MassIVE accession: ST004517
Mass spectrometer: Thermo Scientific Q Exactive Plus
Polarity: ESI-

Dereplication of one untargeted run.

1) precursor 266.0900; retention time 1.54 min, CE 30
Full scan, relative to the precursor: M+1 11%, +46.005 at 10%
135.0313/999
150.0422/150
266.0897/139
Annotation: Likely formula C10H13N5O4 ([M-H]-, ion C10H12N5O4-). (p = 0.99).
Peak assignments: 266.0897: C10H12N5O4- (precursor); 150.0422: C5H4N5O-; 135.0313: C5H3N4O-
Chance of each structure for C10H13N5O4 [M-H]-: 2'-Deoxyguanosine, N=c1nc(O)c2ncn(C3CC(O)C(CO)O3)c2[nH]1 0.08; NC1C(O)C(CO)OC1n1cnc2c(=O)[nH]cnc21 0.05; Nc1nc2c(ncn2CC2(CO)OC2CO)c(=O)[nH]1 0.04; other 0.83

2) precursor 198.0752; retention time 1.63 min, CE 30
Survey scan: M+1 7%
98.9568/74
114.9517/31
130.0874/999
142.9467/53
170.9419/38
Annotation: Composition C7H13NNaO4-; not identified further. This ion alone may not settle the call. (p = 0.93).
Peak assignments: 130.0874: C6H12NO2-

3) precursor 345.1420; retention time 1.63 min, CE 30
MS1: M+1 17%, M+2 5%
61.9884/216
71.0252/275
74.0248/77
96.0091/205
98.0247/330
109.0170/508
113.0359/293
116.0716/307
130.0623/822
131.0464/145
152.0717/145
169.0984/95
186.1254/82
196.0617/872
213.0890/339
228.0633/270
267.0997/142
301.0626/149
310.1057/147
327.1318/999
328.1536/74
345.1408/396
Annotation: Composition C13H21N4O7-; not identified further. (p = 1.00).
Peak assignments: 345.1408: C13H21N4O7- (precursor); 327.1318: C13H19N4O6-; 228.0633: C8H10N3O5-; 196.0617: C9H10NO4-; 186.1254: C8H16N3O2-; 169.0984: C8H13N2O2-; 152.0717: C8H10NO2-; 131.0464: C4H7N2O3-; 130.0623: C4H8N3O2-; 116.0716: C5H10NO2-; 113.0359: C4H5N2O2-; 109.0170: C5H3NO2-•; 98.0247: C4H4NO2-; 96.0091: C4H2NO2-; 74.0248: C2H4NO2-; 71.0252: C2H3N2O-

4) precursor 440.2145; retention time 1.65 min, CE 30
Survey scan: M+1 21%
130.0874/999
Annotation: Level 4: C18H34NO11-.
Peak assignments: 130.0874: C6H12NO2-

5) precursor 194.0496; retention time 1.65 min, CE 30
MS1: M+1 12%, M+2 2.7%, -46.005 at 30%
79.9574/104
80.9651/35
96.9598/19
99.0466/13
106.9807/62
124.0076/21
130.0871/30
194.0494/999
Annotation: Composition C6H12NO4S-; not identified further. (p = 1.00).
Peak assignments: 194.0494: C6H12NO4S- (precursor); 130.0871: C6H12NO2-; 124.0076: C2H6NO3S-; 106.9807: C2H3O3S-; 96.9598: HO4S-; 80.9651: HO3S-
